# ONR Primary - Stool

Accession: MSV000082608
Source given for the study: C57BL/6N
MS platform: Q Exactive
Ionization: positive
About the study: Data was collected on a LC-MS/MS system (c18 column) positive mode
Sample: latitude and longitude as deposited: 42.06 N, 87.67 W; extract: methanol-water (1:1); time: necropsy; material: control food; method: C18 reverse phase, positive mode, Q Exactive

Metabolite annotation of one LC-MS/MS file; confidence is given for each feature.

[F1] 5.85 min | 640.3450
large (over 30%): 122.0600 [C7H8NO+],140.0702 [C7H10NO2+],188.0916 [C8H14NO4+],337.2733 [C21H37O3+]
medium (10 to 30%): 67.0545 [C5H7+],81.0700 [C6H9+],95.0855 [C7H11+],106.0651 [C7H8N+],152.0705 [C8H10NO2+],170.0809 [C8H12NO3+],206.1025 [C8H16NO5+],220.0369 [C7H11NO5P+],338.2766,538.2927 [C28H45NO7P+],556.3027 [C28H47NO8P+]
small (up to 10%): 69.0702 [C5H9+],79.0543 [C6H7+],91.0542 [C7H7+],93.0700 [C7H9+],107.0853 [C8H11+],109.1012 [C8H13+],134.0599 [C8H8NO+]
Annotation?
Likely formula C29H54NO12P ([M+H]+, ion C29H55NO12P+).
Ranked candidates for C29H54NO12P [M+H]+: CCCCCC=CCC=CCCCCCCCC(=O)OCC(O)COP(=O)(O)OCCNCC1(O)OCC(O)C(O)C1O, p=39% | CCCCCC=CCC=CCCCCCCCC(=O)OC(CO)COP(=O)(O)OCCNCC1(O)OCC(O)C(O)C1O, p=27% | Hexosyl LPE 18:2, CCCCCC=CCC=CCCCCCCCC(=O)OC(CO)COP(=O)(O)OCCNC1OC(CO)C(O)C(O)C1O, p=6% | none of these, p=28%

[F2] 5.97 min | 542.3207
large (over 30%): 86.0965 [C5H12N+],146.9817 [C2H5NaO4P+],483.2478 [C23H41NaO7P+]
medium (10 to 30%): 81.0700 [C6H9+],337.2731 [C21H37O3+],542.3214 [precursor]
small (up to 10%): 67.0545 [C5H7+],69.0702 [C5H9+],83.0856 [C6H11+],95.0854 [C7H11+],359.2554 [C21H36NaO3+]
Which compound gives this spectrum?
The ion is C26H50NNaO7P+. Likely class: Glycerophospholipids.

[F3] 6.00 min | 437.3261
large (over 30%): 67.0546 [C5H7+],81.0701 [C6H9+],83.0855 [C6H11+],93.0700 [C7H9+],95.0854 [C7H11+],97.1013 [C7H13+],107.0855 [C8H11+],109.1013 [C8H13+],121.1009 [C9H13+],125.0960 [C8H13O+],133.1015 [C10H13+],189.1118 [C9H17O4+],383.2953 [C26H39O2+],391.2434,401.3045 [C26H41O3+],419.3160 [C26H43O4+],437.3285 [precursor]
medium (10 to 30%): 119.0856 [C9H11+],135.1171 [C10H15+],145.1017 [C11H13+],147.1169 [C11H15+],161.1331 [C12H17+]
Best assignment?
Level 4: C26H45O5+.

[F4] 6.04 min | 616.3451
large (over 30%): 188.0917 [C8H14NO4+],313.2729 [C19H37O3+]
medium (10 to 30%): 122.0598 [C7H8NO+],140.0707 [C7H10NO2+]
small (up to 10%): 57.0703 [C4H9+],81.0700 [C6H9+],85.1008 [C6H13+],95.0853 [C7H11+],106.0650 [C7H8N+],152.0703 [C8H10NO2+],170.0810 [C8H12NO3+],206.1020 [C8H16NO5+],220.0365 [C7H11NO5P+],314.2777,514.2903,532.3018 [C26H47NO8P+],546.6301
What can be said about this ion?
Likely formula C27H54NO12P ([M+H]+, ion C27H55NO12P+).
Ranked candidates for C27H54NO12P [M+H]+: CCCCCCCCCCCCCCCC(=O)OCC(O)COP(=O)(O)OCCNCC1(O)OCC(O)C(O)C1O, p=24% | CCCCCCCCCCCCCCCC(=O)OC(CO)COP(=O)(O)OCCNCC1(O)OCC(O)C(O)C1O, p=9% | none of these, p=67%

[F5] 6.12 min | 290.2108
large (over 30%): 164.1070 [C10H14NO+],192.1381 [C12H18NO+],290.2110 [precursor]
medium (10 to 30%): 67.0545 [C5H7+],79.0544 [C6H7+],81.0701 [C6H9+],93.0700 [C7H9+],107.0854 [C8H11+],125.0961 [C8H13O+],135.0803 [C9H11O+],262.2168 [C17H28NO+]
small (up to 10%): 55.0547 [C4H7+],69.0701 [C5H9+],91.0542 [C7H7+],95.0854 [C7H11+],97.1012 [C7H13+],109.1011 [C8H13+],117.0698 [C9H9+],119.0853 [C9H11+],138.1277 [C9H16N+],176.1436 [C12H18N+],273.1844 [C18H25O2+]
Best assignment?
The ion is C18H28NO2+.

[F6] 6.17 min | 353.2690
large (over 30%): 67.0545 [C5H7+],69.0701 [C5H9+],79.0544 [C6H7+],81.0336 [C5H5O+],81.0700 [C6H9+],93.0698 [C7H9+],94.0733,95.0492 [C6H7O+],95.0854 [C7H11+],105.0699 [C8H9+],107.0855 [C8H11+],109.1013 [C8H13+],121.1011 [C9H13+],133.1013 [C10H13+],147.1170 [C11H15+],151.1120 [C10H15O+],152.1150,261.2223,278.2190
medium (10 to 30%): 55.0547 [C4H7+],91.0542 [C7H7+],353.2685 [precursor]
What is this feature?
Likely formula C21H36O4 ([M+H]+, ion C21H37O4+).

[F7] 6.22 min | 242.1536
large (over 30%): 131.0849 [C10H11+],144.0807 [C10H10N+],145.1010 [C11H13+],172.0756 [C11H10NO+],173.1329 [C13H17+],185.1322 [C14H17+],187.1476 [C14H19+],242.1536 [precursor]
medium (10 to 30%): 95.0853 [C7H11+],107.0853 [C8H11+],118.0649 [C8H8N+],129.0693 [C10H9+],133.1010 [C10H13+],159.1166 [C12H15+],171.1168 [C13H15+],199.1476 [C15H19+]
small (up to 10%): 81.0697 [C6H9+],130.0647 [C9H8N+],143.0852 [C11H11+],147.1164 [C11H15+],157.1013 [C12H13+],161.1321 [C12H17+]
Identity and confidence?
The ion is C16H20NO+.

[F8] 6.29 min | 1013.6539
large (over 30%): 104.1069 [C5H14NO+]
medium (10 to 30%): 86.0964 [C5H12N+],459.2474,518.3205 [C24H50NNaO7P+]
small (up to 10%): 146.9817 [C2H5NaO4P+]
Which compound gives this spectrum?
The ion is C48H100N2NaO14P2+.

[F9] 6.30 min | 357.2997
large (over 30%): 57.0703 [C4H9+],67.0546 [C5H7+],69.0701 [C5H9+],81.0700 [C6H9+],83.0856 [C6H11+],93.0698 [C7H9+],95.0854 [C7H11+],97.1011 [C7H13+],107.0855 [C8H11+],109.1011 [C8H13+],121.1011 [C9H13+],135.1167 [C10H15+],149.1325 [C11H17+],247.2418 [C18H31+],265.2521 [C18H33O+],339.2895 [C21H39O3+]
medium (10 to 30%): 55.0547 [C4H7+],71.0858 [C5H11+],97.0647 [C6H9O+],111.1169 [C8H15+],163.1478 [C12H19+],335.1889
Annotation?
The ion is C21H41O4+. Likely class: Glycerolipids.

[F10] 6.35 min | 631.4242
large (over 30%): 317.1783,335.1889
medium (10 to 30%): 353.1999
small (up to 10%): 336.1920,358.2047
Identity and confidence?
No annotation.

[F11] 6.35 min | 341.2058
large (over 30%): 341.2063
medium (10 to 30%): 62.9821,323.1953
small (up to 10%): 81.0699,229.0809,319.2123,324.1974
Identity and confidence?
Not annotated.

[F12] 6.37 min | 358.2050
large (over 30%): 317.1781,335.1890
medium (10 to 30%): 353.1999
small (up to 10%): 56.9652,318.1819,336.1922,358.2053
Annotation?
Not annotated.
